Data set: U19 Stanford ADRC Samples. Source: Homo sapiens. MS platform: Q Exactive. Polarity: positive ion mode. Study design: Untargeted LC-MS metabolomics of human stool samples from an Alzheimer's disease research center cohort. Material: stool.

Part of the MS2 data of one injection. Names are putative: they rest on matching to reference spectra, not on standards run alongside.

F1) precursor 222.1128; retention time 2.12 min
{"peaks": [[58.0656, 5722, "C3H8N+ loss of C9H8O3"], [59.0496, 352, "C3H7O+ loss of C9H9NO2"], [59.0735, 541], [60.0812, 406, "C3H10N+ loss of C9H6O3"], [70.0655, 337, "C4H8N+ loss of C8H8O3"], [73.0287, 423, "C3H5O2+ loss of C9H11NO"], [81.0700, 368, "C6H9+ loss of C6H7NO3"], [86.0965, 583, "C5H12N+ loss of C7H4O3"], [87.0441, 372, "C4H7O2+ loss of C8H9NO"], [89.0598, 623], [91.0542, 2147, "C7H7+ loss of C5H9NO3"], [93.0700, 1074, "C7H9+ loss of C5H7NO3"], [107.0856, 400, "C8H11+ loss of C4H5NO3"], [109.0650, 352, "C7H9O+ loss of C5H7NO2"], [113.9638, 537], [119.0493, 5981, "C8H7O+ loss of C4H9NO2"], [120.0528, 623], [121.0650, 721, "C8H9O+ loss of C4H7NO2"], [135.0443, 1432, "C8H7O2+ loss of C4H9NO"], [141.9588, 463], [148.1124, 4072, "C10H14N+ loss of C2H2O3"], [149.1155, 763], [155.9747, 713], [159.9692, 494], [163.0390, 1562, "C9H7O3+ loss of C3H9N"], [163.1120, 373, "C11H15O+ loss of CHNO2"], [163.1233, 370], [165.0549, 1341, "C9H9O3+ loss of C3H7N"], [177.9565, 397], [178.1228, 4597, "C11H16NO+ loss of CO2"], [179.1263, 427], [187.1333, 345], [200.9730, 499], [201.0612, 454], [205.0855, 355, "C12H13O3+ loss of NH3"], [222.1126, 9999, "precursor"]]}
Call: Ion formula C12H16NO3+; adduct and structure open. Estimated probability 1.00.

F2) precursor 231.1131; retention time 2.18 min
{"peaks": [[74.0239, 585, "C2H4NO2+ loss of C11H11N"], [130.0655, 1611, "C9H8N+ indolylmethyl (quinolinium)"], [144.0811, 819, "C10H10N+ loss of C3H5NO2"], [146.0603, 1071, "C9H8NO+ loss of C4H7NO"], [154.0653, 619, "C11H8N+ loss of C2H7NO2"], [158.0966, 9999, "C11H12N+ loss of C2H3NO2"], [159.0998, 1186], [168.0810, 1560, "C12H10N+ loss of CH5NO2"], [188.0710, 2959, "C11H10NO2+ loss of C2H5N"], [214.0866, 2763, "C13H12NO2+ loss of NH3"], [215.0900, 490], [231.1130, 1761, "precursor"]]}
Call: C13H14N2O2, seen as [M+H]+. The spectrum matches Tetrahydroharman-3-carboxylic acid, C1c2c([nH]c3ccccc23)C(C)NC1C(=O)O (MSI level 2).

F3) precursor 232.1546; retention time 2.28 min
{"peaks": [[86.0966, 433], [91.0543, 424, "C7H7+ loss of C4H15NO4"], [93.0697, 437, "C7H9+ loss of C4H13NO4"], [95.0856, 460, "C7H11+ loss of C4H11NO4"], [97.0649, 841, "C6H9O+ loss of C5H13NO3"], [99.0442, 669, "C5H7O2+ loss of C6H15NO2"], [111.0806, 5097, "C7H11O+ loss of C4H11NO3"], [121.0651, 659, "C8H9O+ loss of C3H13NO3"], [123.0807, 845, "C8H11O+ loss of C3H11NO3"], [125.0601, 1550, "C7H9O2+ loss of C4H13NO2"], [133.1014, 658, "C10H13+ loss of CH9NO4"], [137.0966, 509, "C9H13O+ loss of C2H9NO3"], [138.0917, 727], [139.0757, 9999, "C8H11O2+ loss of C3H11NO2"], [151.0756, 1323, "C9H11O2+ loss of C2H11NO2"], [154.1229, 525, "C9H16NO+ loss of C2H6O3"], [156.1019, 639, "C8H14NO2+ loss of C3H8O2"], [157.0860, 2522, "C8H13O3+ loss of C3H9NO"], [158.0966, 462], [161.0962, 432, "C11H13O+ loss of H9NO3"], [167.0705, 2289], [169.0862, 861, "C9H13O3+ loss of C2H9NO"], [170.1178, 2016, "C9H16NO2+ loss of C2H6O2"], [172.1334, 2055, "C9H18NO2+ loss of C2H4O2"], [179.1069, 943, "C11H15O2+ loss of 2 H2O + NH3"], [184.1337, 549, "C10H18NO2+ loss of CH4O2"], [185.0813, 603], [187.0969, 894, "C9H15O4+ loss of C2H7N"], [188.1284, 883, "C9H18NO3+ loss of C2H4O"], [197.1178, 630, "C11H17O3+ loss of H2O + NH3"], [199.0973, 1156], [216.1599, 760], [217.1070, 1080], [232.1547, 1891, "precursor"]]}
Call: Ion formula C11H22NO4+; adduct and structure open. Estimated probability 1.00.

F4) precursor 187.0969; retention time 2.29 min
{"peaks": [[79.0545, 772, "C6H7+ loss of C3H8O4"], [81.0701, 1473, "C6H9+ loss of C3H6O4"], [95.0856, 2895, "C7H11+ loss of C2H4O4"], [105.0700, 1044, "C8H9+ loss of CH6O4"], [110.0966, 802], [123.0807, 9999, "C8H11O+ loss of CH2O2 + H2O"], [124.0841, 866], [138.0917, 2140], [141.0913, 1167, "C8H13O2+ loss of CH2O2"], [151.0756, 4067, "C9H11O2+ loss of 2 H2O"], [152.0789, 407], [156.1021, 865], [169.0861, 1782, "C9H13O3+ loss of H2O"], [170.1177, 1387], [187.0968, 775, "precursor"]]}
Call: Ion formula C9H15O4+; adduct and structure open. Estimated probability 0.99.

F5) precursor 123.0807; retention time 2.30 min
{"peaks": [[55.0184, 200, "C3H3O+ loss of C5H8"], [55.0547, 272, "C4H7+ loss of C4H4O"], [57.0703, 128, "C4H9+ loss of C4H2O"], [64.9277, 190], [67.0546, 1327, "C5H7+ loss of C3H4O"], [68.0499, 155], [68.0580, 167], [69.0339, 191, "C4H5O+ loss of C4H6"], [74.0230, 122], [79.0182, 272, "C5H3O+ loss of C3H8"], [79.0545, 1363, "C6H7+ loss of C2H4O"], [80.0497, 648], [81.0701, 2093, "C6H9+ loss of C2H2O"], [82.0737, 129], [83.0605, 195], [93.0701, 382, "C7H9+ loss of CH2O"], [95.0492, 376, "C6H7O+ loss of C2H4"], [95.0856, 2773, "C7H11+ loss of CO"], [96.0444, 1338], [96.0808, 1470], [97.0649, 146, "C6H9O+ loss of C2H2"], [100.0244, 288], [105.0699, 884, "C8H9+ loss of H2O"], [107.0604, 324], [112.0394, 749], [123.0807, 9999, "precursor"]]}
Call: Ion C8H11O+, likely [M+H]+ of C8H10O; structure open. Estimated probability 0.97.

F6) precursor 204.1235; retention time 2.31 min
{"peaks": [[79.0545, 456, "C6H7+ loss of C3H11NO4"], [81.0701, 1178, "C6H9+ loss of C3H9NO4"], [95.0856, 1714, "C7H11+ loss of C2H7NO4"], [105.0700, 888, "C8H9+ loss of CH9NO4"], [109.0650, 2588, "C7H9O+ loss of C2H9NO3"], [123.0807, 9999, "C8H11O+ loss of CH7NO3"], [124.0841, 842], [141.0913, 2474, "C8H13O2+ loss of CH5NO2"], [151.0756, 8627, "C9H11O2+ loss of 2 H2O + NH3"], [152.0789, 998], [169.0861, 8490, "C9H13O3+ loss of H2O + NH3"], [170.0895, 1042], [187.0969, 8388, "C9H15O4+ loss of NH3"], [188.1004, 1000]]}
Call: Ion formula C9H18NO4+; adduct and structure open. Estimated probability 1.00.

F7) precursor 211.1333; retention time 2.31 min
{"peaks": [[71.0494, 1087, "C4H7O+ loss of C8H12O2"], [93.0700, 643, "C7H9+ loss of C5H10O3"], [95.0492, 4543, "C6H7O+ loss of C6H12O2"], [95.0856, 418, "C7H11+ loss of C5H8O3"], [99.0442, 9999, "C5H7O2+ loss of C7H12O"], [100.0475, 539], [109.0650, 2384, "C7H9O+ loss of C5H10O2"], [133.1015, 774, "C10H13+ loss of C2H6O3"], [135.0807, 1305, "C9H11O+ loss of C3H8O2"], [151.1119, 1188, "C10H15O+ loss of C2H4O2"], [153.0912, 1892, "C9H13O2+ loss of C3H6O"], [169.1225, 2763, "C10H17O2+ loss of C2H2O"], [211.1331, 561, "precursor"]]}
Call: Ion formula C12H19O3+; adduct and structure open. Estimated probability 1.00.

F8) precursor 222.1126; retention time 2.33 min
{"peaks": [[58.0656, 4397, "C3H8N+ loss of C9H8O3"], [59.0734, 502], [60.0812, 402, "C3H10N+ loss of C9H6O3"], [73.0287, 452, "C3H5O2+ loss of C9H11NO"], [79.0544, 278, "C6H7+ loss of C6H9NO3"], [83.0493, 261, "C5H7O+ loss of C7H9NO2"], [91.0543, 1328, "C7H7+ loss of C5H9NO3"], [93.0699, 896, "C7H9+ loss of C5H7NO3"], [99.0443, 271, "C5H7O2+ loss of C7H9NO"], [113.9639, 393], [118.0322, 313], [119.0494, 5004, "C8H7O+ loss of C4H9NO2"], [120.0527, 275], [121.0649, 701, "C8H9O+ loss of C4H7NO2"], [123.0807, 254, "C8H11O+ loss of C4H5NO2"], [125.0599, 301, "C7H9O2+ loss of C5H7NO"], [130.0655, 665, "C9H8N+ loss of C3H8O3"], [135.0446, 953, "C8H7O2+ loss of C4H9NO"], [135.0809, 281, "C9H11O+ loss of C3H5NO2"], [137.9645, 359], [141.9589, 700], [144.0810, 291, "C10H10N+ loss of C2H6O3"], [148.0762, 399, "C9H10NO+ loss of C3H6O2"], [148.1124, 459, "C10H14N+ loss of C2H2O3"], [155.9749, 343], [163.0391, 1067, "C9H7O3+ loss of C3H9N"], [163.0754, 372, "C10H11O2+ loss of C2H5NO"], [163.1120, 443, "C11H15O+ loss of CHNO2"], [165.0549, 756, "C9H9O3+ loss of C3H7N"], [165.0912, 278, "C10H13O2+ loss of C2H3NO"], [176.0708, 1135, "C10H10NO2+ loss of C2H6O"], [178.1229, 3806, "C11H16NO+ loss of CO2"], [179.1263, 631], [200.9728, 417], [204.1389, 313], [222.1127, 9999, "precursor"]]}
Call: Ion formula C12H16NO3+; adduct and structure open. Estimated probability 1.00.

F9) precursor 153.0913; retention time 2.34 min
{"peaks": [[93.0700, 897, "C7H9+ loss of C2H4O2"], [95.0493, 9999, "C6H7O+ loss of C3H6O"], [96.0526, 659], [102.0221, 589], [107.0857, 550, "C8H11+ loss of CH2O2"], [111.0806, 972, "C7H11O+ loss of C2H2O"], [113.9641, 410], [130.0172, 1048], [135.0808, 463, "C9H11O+ loss of H2O"]]}
Call: Ion C9H13O2+, likely [M+H]+ of C9H12O2; structure open. Estimated probability 0.92.

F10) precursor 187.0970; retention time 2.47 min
{"peaks": [[79.0544, 1227, "C6H7+ loss of C3H8O4"], [81.0700, 2624, "C6H9+ loss of C3H6O4"], [95.0856, 3552, "C7H11+ loss of C2H4O4"], [105.0700, 1164, "C8H9+ loss of CH6O4"], [123.0806, 9999, "C8H11O+ loss of CH2O2 + H2O"], [124.0840, 836], [141.0913, 1731, "C8H13O2+ loss of CH2O2"], [151.0755, 1988, "C9H11O2+ loss of 2 H2O"], [169.0860, 751, "C9H13O3+ loss of H2O"], [187.0968, 881, "precursor"]]}
Call: Ion formula C9H15O4+; adduct and structure open. Estimated probability 1.00.

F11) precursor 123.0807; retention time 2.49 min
{"peaks": [[55.0184, 192, "C3H3O+ loss of C5H8"], [55.0547, 205, "C4H7+ loss of C4H4O"], [67.0546, 1701, "C5H7+ loss of C3H4O"], [68.0499, 278], [70.0130, 170], [79.0181, 270, "C5H3O+ loss of C3H8"], [79.0544, 3759, "C6H7+ loss of C2H4O"], [80.0497, 846], [81.0701, 1283, "C6H9+ loss of C2H2O"], [83.0605, 234], [88.0233, 169], [89.0596, 163], [91.8914, 218], [93.0700, 225, "C7H9+ loss of CH2O"], [94.0651, 177], [95.0490, 405, "C6H7O+ loss of C2H4"], [95.0603, 220], [95.0856, 3361, "C7H11+ loss of CO"], [96.0444, 1593], [96.0811, 192], [96.0889, 413], [100.0244, 247], [105.0701, 1348, "C8H9+ loss of H2O"], [106.0735, 191], [107.0604, 348], [112.0394, 492], [123.0806, 9999, "precursor"]]}
Call: Ion formula C8H11O+; adduct and structure open. Estimated probability 1.00.

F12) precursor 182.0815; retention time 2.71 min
{"peaks": [[72.9374, 776], [113.9639, 6762], [123.0806, 789, "C8H11O+ loss of CHNO2"], [131.9745, 1378], [136.0761, 7909, "C8H10NO+ loss of CH2O2"], [137.0793, 702], [141.9588, 1625], [159.9692, 1072], [164.0707, 9999, "C9H10NO2+ loss of H2O"], [165.0741, 1114], [169.0497, 446]]}
Call: Ion C9H12NO3+, likely [M+H]+ of C9H11NO3; structure open. Estimated probability 0.90.

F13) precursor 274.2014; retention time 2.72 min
{"peaks": [[55.0547, 142, "C4H7+"], [58.0656, 970, "C3H8N+"], [69.0702, 417, "C5H9+"], [71.0494, 151, "C4H7O+"], [81.0701, 135, "C6H9+ loss of C8H19NO4"], [83.0857, 144, "C6H11+ loss of C8H17NO4"], [93.0701, 134, "C7H9+ loss of C7H19NO4"], [95.0493, 239, "C6H7O+ loss of C8H21NO3"], [97.0649, 233, "C6H9O+ loss of C8H19NO3"], [99.0442, 1557, "C5H7O2+ loss of C9H21NO2"], [104.0707, 1755, "C4H10NO2+ loss of C10H18O2"], [107.0857, 626, "C8H11+ loss of C6H17NO4"], [125.0964, 1254, "C8H13O+ loss of C6H15NO3"], [143.1069, 395, "C8H15O2+ loss of C6H13NO2"], [153.0912, 152], [181.0861, 495], [221.1174, 178], [239.1279, 395], [241.1436, 386], [256.1909, 3210, "C14H26NO3+ loss of H2O"], [257.1942, 508], [274.2014, 9999, "precursor"]]}
Call: Ion formula C14H28NO4+; adduct and structure open. Estimated probability 0.97.

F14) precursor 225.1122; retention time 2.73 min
{"peaks": [[69.0338, 979, "C4H5O+ loss of C8H12O3"], [71.0495, 1411, "C4H7O+ loss of C8H10O3"], [90.9767, 1100], [91.0543, 1393, "C7H7+ loss of C5H10O4"], [93.0700, 2392, "C7H9+ loss of C5H8O4"], [95.0491, 1150, "C6H7O+ loss of C6H10O3"], [97.0649, 1174, "C6H9O+ loss of C6H8O3"], [99.0441, 3403, "C5H7O2+ loss of C7H10O2"], [99.0805, 1799, "C6H11O+ loss of C6H6O3"], [105.0700, 1193, "C8H9+ loss of C4H8O4"], [107.0856, 2163, "C8H11+ loss of C4H6O4"], [109.0651, 1429, "C7H9O+ loss of C5H8O3"], [109.1014, 1218, "C8H13+ loss of C4H4O4"], [119.0858, 9999, "C9H11+ loss of C3H6O4"], [121.1013, 1999, "C9H13+ loss of C3H4O4"], [123.0806, 3300, "C8H11O+ loss of C4H6O3"], [125.0964, 3444, "C8H13O+ loss of C4H4O3"], [127.0755, 1086, "C7H11O2+ loss of C5H6O2"], [131.0860, 913, "C10H11+ loss of C2H6O4"], [133.1014, 3247, "C10H13+ loss of C2H4O4"], [137.0964, 2939, "C9H13O+ loss of C3H4O3"], [145.1015, 1089, "C11H13+ loss of CH4O4"], [147.0807, 1006, "C10H11O+ loss of C2H6O3"], [147.1172, 1500, "C11H15+ loss of CH2O4"], [149.0963, 3960, "C10H13O+ loss of C2H4O3"], [151.1119, 1452, "C10H15O+ loss of C2H2O3"], [161.0962, 3735, "C11H13O+ loss of CH2O2 + H2O"], [165.0547, 1843, "C9H9O3+ loss of C3H8O"], [165.0912, 4221, "C10H13O2+ loss of C2H4O2"], [165.1275, 969], [167.1068, 4880, "C10H15O2+ loss of C2H2O2"], [179.1068, 4970, "C11H15O2+ loss of CH2O2"], [189.0916, 1041, "C12H13O2+ loss of 2 H2O"], [207.1383, 1642], [209.1538, 1483], [225.1109, 1440, "precursor"]]}
Call: Ion formula C12H17O4+; adduct and structure open. Estimated probability 1.00.

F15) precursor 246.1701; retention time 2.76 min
{"peaks": [[71.0494, 878, "C4H7O+ loss of C8H17NO3"], [81.0701, 909, "C6H9+ loss of C6H15NO4"], [84.0446, 550], [93.0700, 498, "C7H9+ loss of C5H15NO4"], [95.0856, 2131, "C7H11+ loss of C5H13NO4"], [97.0649, 522, "C6H9O+ loss of C6H15NO3"], [99.0441, 573, "C5H7O2+ loss of C7H17NO2"], [99.0805, 575, "C6H11O+ loss of C6H13NO3"], [101.0598, 1182, "C5H9O2+ loss of C7H15NO2"], [107.0857, 1108, "C8H11+ loss of C4H13NO4"], [109.0651, 738, "C7H9O+ loss of C5H15NO3"], [113.0599, 689, "C6H9O2+ loss of C6H15NO2"], [119.0859, 630, "C9H11+ loss of C3H13NO4"], [121.1014, 1036, "C9H13+ loss of C3H11NO4"], [123.0806, 1784, "C8H11O+ loss of C4H13NO3"], [124.0873, 1102], [125.0600, 2561, "C7H9O2+ loss of C5H15NO2"], [125.0964, 532, "C8H13O+ loss of C4H11NO3"], [130.0502, 1700], [133.1015, 596, "C10H13+ loss of C2H11NO4"], [147.1171, 1261, "C11H15+ loss of CH9NO4"], [148.0606, 1351], [149.0964, 776, "C10H13O+ loss of C2H11NO3"], [151.1120, 773, "C10H15O+ loss of C2H9NO3"], [152.0707, 494], [165.1277, 1399, "C11H17O+ loss of CH7NO3"], [169.0860, 1022, "C9H13O3+ loss of C3H11NO"], [175.1118, 573, "C12H15O+ loss of H9NO3"], [183.1021, 541, "C10H15O3+ loss of C2H9NO"], [183.1386, 777, "C11H19O2+ loss of CH5NO2"], [193.1229, 5742, "C12H17O2+ loss of 2 H2O + NH3"], [194.1262, 740], [211.1332, 9999, "C12H19O3+ loss of H2O + NH3"], [212.1367, 1390], [213.1127, 683], [231.1229, 2381]]}
Call: Ion C12H24NO4+, likely [M+NH4]+ of C12H20O4; structure open. Estimated probability 0.97.

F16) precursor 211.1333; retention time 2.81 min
{"peaks": [[55.0548, 1604, "C4H7+ loss of C8H12O3"], [71.0495, 3947, "C4H7O+ loss of C8H12O2"], [81.0701, 3171, "C6H9+ loss of C6H10O3"], [93.0699, 2707, "C7H9+ loss of C5H10O3"], [95.0494, 1848, "C6H7O+ loss of C6H12O2"], [95.0856, 6879, "C7H11+ loss of C5H8O3"], [97.0649, 2754, "C6H9O+ loss of C6H10O2"], [99.0441, 3178, "C5H7O2+ loss of C7H12O"], [105.0337, 4045, "C7H5O+ loss of C5H14O2"], [105.0702, 2435, "C8H9+ loss of C4H10O3"], [107.0857, 3698, "C8H11+ loss of C4H8O3"], [109.0650, 2929, "C7H9O+ loss of C5H10O2"], [110.0603, 2551], [119.0858, 1736, "C9H11+ loss of C3H8O3"], [121.1014, 2279, "C9H13+ loss of C3H6O3"], [123.0807, 2998, "C8H11O+ loss of C4H8O2"], [124.0760, 4399], [125.0600, 9999, "C7H9O2+ loss of C5H10O"], [125.0793, 1787], [125.0964, 1680, "C8H13O+ loss of C4H6O2"], [131.0859, 2035, "C10H11+ loss of C2H8O3"], [133.1015, 3091, "C10H13+ loss of C2H6O3"], [147.1171, 3686, "C11H15+ loss of CH2O2 + H2O"], [149.0600, 6513, "C9H9O2+ loss of C3H10O"], [149.0964, 2900, "C10H13O+ loss of C2H6O2"], [151.1119, 2754, "C10H15O+ loss of C2H4O2"], [153.0914, 2573, "C9H13O2+ loss of C3H6O"], [164.1073, 1832], [165.1277, 4299, "C11H17O+ loss of CH2O2"], [166.1229, 2474], [175.1120, 2785, "C12H15O+ loss of 2 H2O"], [177.0913, 1638, "C11H13O2+ loss of CH6O"], [183.1385, 1964, "C11H19O2+ loss of CO"], [193.1228, 7919, "C12H17O2+ loss of H2O"], [194.1181, 2563], [211.1332, 3183, "precursor"]]}
Call: Ion formula C12H19O3+; adduct and structure open. Estimated probability 1.00.

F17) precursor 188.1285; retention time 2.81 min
{"peaks": [[57.0340, 648, "C3H5O+ loss of C6H13NO2"], [86.0966, 9999, "C5H12N+ loss of C4H6O3"], [87.0999, 506], [132.1022, 3725, "C6H14NO2+ loss of C3H4O"], [142.1230, 1338, "C8H16NO+ loss of CH2O2"]]}
Call: Ion C9H18NO3+, likely [M+H]+ of C9H17NO3; structure open. Estimated probability 0.98.
Ranked candidates for C9H17NO3 [M+H]+: 4-methyl-2-(propanoylamino)pentanoic acid, CCC(=O)NC(CC(C)C)C(=O)O 0.22; something else 0.78

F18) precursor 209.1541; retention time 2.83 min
{"peaks": [[69.0338, 1077, "C4H5O+ loss of C9H16O"], [71.0495, 3125, "C4H7O+ loss of C9H14O"], [81.0701, 1046, "C6H9+ loss of C7H12O2"], [85.0650, 1072, "C5H9O+ loss of C8H12O"], [93.0700, 1838, "C7H9+ loss of C6H12O2"], [95.0856, 1631, "C7H11+ loss of C6H10O2"], [99.0442, 2717, "C5H7O2+ loss of C8H14"], [99.0806, 2060, "C6H11O+ loss of C7H10O"], [105.0700, 1075, "C8H9+ loss of C5H12O2"], [106.0415, 607], [107.0857, 1754, "C8H11+ loss of C5H10O2"], [109.0650, 957, "C7H9O+ loss of C6H12O"], [109.1014, 3576, "C8H13+ loss of C5H8O2"], [119.0859, 1121, "C9H11+ loss of C4H10O2"], [121.0651, 785, "C8H9O+ loss of C5H12O"], [121.1014, 2097, "C9H13+ loss of C4H8O2"], [123.0807, 7275, "C8H11O+ loss of C5H10O"], [123.1170, 864, "C9H15+ loss of C4H6O2"], [124.0760, 5258], [127.1120, 897, "C8H15O+ loss of C5H6O"], [131.0859, 1252, "C10H11+ loss of C3H10O2"], [133.1015, 2676, "C10H13+ loss of C3H8O2"], [135.0807, 1262, "C9H11O+ loss of C4H10O"], [145.1018, 666, "C11H13+ loss of C2H8O2"], [149.0600, 2012], [149.0962, 801, "C10H13O+ loss of C3H8O"], [149.1327, 1970, "C11H17+ loss of C2H4O2"], [151.1120, 9999, "C10H15O+ loss of C3H6O"], [152.1153, 1121], [153.0912, 1036, "C9H13O2+ loss of C4H8"], [164.1072, 1659], [167.1433, 1153, "C11H19O+ loss of C2H2O"], [173.1328, 1698, "C13H17+ loss of 2 H2O"], [191.1434, 2059, "C13H19O+ loss of H2O"], [192.1023, 1001], [209.1540, 4582, "precursor"]]}
Call: Ion formula C13H21O2+; adduct and structure open. Estimated probability 1.00.
